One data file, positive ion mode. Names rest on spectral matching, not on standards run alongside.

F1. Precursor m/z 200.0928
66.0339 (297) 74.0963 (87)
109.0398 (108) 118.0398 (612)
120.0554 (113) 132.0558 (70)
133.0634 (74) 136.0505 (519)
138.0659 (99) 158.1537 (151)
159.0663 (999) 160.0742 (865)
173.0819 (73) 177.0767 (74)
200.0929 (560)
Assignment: Peaks explained: 159.0663 C8H7N4+, 118.0398 C6H4N3+, 66.0339 C4H4N+. Tentative composition C10H10N5+. (p = 0.79). Retention time: 664 s.

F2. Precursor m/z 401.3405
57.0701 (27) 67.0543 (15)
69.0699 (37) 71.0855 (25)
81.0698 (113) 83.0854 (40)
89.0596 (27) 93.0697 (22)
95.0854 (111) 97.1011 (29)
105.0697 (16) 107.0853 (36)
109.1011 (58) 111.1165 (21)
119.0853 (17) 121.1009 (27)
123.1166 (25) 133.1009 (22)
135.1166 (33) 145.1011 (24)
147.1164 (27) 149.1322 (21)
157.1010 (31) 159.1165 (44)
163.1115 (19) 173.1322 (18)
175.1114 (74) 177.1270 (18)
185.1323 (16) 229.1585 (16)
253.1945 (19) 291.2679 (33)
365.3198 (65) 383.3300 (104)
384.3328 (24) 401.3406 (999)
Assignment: Fragments: 383.3300 C27H43O+, 95.0854 C7H11+, 81.0698 C6H9+. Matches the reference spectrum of 7-Oxocholesterol. Formula C27H44O2, ion [M+H]+, structure CC(C)CCCC(C)C1CCC2C3C(=O)C=C4CC(O)CCC4(C)C3CCC12C. No standard was run, so an isomer is possible. Retention time: 538 s.

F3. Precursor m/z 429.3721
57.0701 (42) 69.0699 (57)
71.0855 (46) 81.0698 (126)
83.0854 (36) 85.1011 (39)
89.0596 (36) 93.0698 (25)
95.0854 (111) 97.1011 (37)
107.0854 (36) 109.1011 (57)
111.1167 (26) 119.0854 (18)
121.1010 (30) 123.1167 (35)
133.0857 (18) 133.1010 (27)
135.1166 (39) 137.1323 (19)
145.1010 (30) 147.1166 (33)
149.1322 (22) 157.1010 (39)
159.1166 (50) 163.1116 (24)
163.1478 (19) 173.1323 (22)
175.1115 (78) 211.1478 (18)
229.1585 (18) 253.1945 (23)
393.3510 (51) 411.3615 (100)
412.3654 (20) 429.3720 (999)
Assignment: Fragment formulas: 411.3615 C29H47O+, 95.0854 C7H11+, 81.0698 C6H9+. Likely formula C29H48O2 ([M+H]+, ion C29H49O2+). Class: Steroids and steroid derivatives. (p = 0.98). Retention time: 566 s.
Ranked candidates for C29H48O2 [M+H]+: 46% CCC(CCC(C)C1CCC2C3C(=O)C=C4CC(O)CCC4(C)C3CCC12C)C(C)C; 8% Stigmastane-3,6-dione, CCC(CCC(C)C1CCC2C3CC(=O)C4CC(=O)CCC4(C)C3CCC12C)C(C)C; 4% CCC(CCC(C)C1CCC2C3C(C=O)=C4CC(O)CCC4(C)C3CCC12C)C(C)C; 3% CCC(CCC(C)C1CCC2C3C(=O)C(=O)C4CCCCC4(C)C3CCC12C)C(C)C; 39% other

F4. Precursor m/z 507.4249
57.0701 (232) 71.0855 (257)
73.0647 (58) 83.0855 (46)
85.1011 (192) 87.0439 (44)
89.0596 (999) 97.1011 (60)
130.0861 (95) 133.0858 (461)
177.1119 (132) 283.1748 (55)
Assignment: Fragments: 85.1011 C6H13+, 71.0855 C5H11+, 57.0701 C4H9+. Likely formula C28H58O7 ([M+H]+, ion C28H59O7+). (p = 0.96). Retention time: 528 s.
Ranked candidates for C28H58O7 [M+H]+: 27% CCCCCCCCCCCCCCCCOCCOCCOCCOCCOCCOCCO; 73% other

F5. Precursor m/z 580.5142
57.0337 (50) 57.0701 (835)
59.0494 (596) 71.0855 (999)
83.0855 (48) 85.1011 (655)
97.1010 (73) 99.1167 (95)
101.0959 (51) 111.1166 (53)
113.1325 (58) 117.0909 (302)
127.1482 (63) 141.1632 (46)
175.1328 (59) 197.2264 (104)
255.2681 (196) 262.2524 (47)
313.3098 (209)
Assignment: Peaks explained: 85.1011 C6H13+, 71.0855 C5H11+, 57.0701 C4H9+. Likely formula C32H66O7 ([M+NH4]+, ion C32H70NO7+). (p = 0.95). Retention time: 595 s.
Ranked candidates for C32H66O7 [M+NH4]+: 20% CCCCCCCCCCCCCCOCC(C)OCC(C)OCC(C)OCC(C)OCC(C)OCC(C)O (in silico); 80% other

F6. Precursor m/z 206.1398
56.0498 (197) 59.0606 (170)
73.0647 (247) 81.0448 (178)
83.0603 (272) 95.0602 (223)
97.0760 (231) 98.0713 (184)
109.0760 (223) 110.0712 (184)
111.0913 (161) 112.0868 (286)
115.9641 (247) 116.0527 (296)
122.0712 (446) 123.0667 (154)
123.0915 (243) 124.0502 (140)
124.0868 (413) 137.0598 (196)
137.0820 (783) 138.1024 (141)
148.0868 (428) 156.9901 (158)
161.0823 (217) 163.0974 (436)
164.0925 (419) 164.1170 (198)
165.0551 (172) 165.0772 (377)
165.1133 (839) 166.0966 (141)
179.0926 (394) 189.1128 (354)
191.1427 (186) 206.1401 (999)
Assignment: Main product ions: 165.1133 C8H13N4+, 137.0820 C6H9N4+, 122.0712 C6H8N3+. Tentative composition C10H16N5+. (p = 0.88). Retention time: 653 s.

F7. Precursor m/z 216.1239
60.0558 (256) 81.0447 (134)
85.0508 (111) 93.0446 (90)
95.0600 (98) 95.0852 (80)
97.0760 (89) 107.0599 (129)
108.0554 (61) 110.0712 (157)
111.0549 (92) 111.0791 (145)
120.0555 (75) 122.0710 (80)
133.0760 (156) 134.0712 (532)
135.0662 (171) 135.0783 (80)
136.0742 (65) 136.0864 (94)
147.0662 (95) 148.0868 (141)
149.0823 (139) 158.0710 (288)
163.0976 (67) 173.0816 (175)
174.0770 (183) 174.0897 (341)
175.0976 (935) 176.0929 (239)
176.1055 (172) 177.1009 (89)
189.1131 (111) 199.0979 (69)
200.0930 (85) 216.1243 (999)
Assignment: Main product ions: 176.0929 C8H10N5+, 175.0976 C9H11N4+, 158.0710 C9H8N3+, 134.0712 C7H8N3+. The ion is C11H14N5+. (p = 0.95). Retention time: 654 s.

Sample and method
Source given for the study: built environment
Acquired on: Q Exactive
Study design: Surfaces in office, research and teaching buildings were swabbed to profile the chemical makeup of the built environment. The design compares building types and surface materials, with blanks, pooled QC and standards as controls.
Extract: 50% ethanol
Setting: research building
Surface location: building_door_handle
Material: metal surface swab
Method: C18 positive ESI Q Exactive Plus
Study: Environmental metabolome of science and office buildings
Keywords: built environment
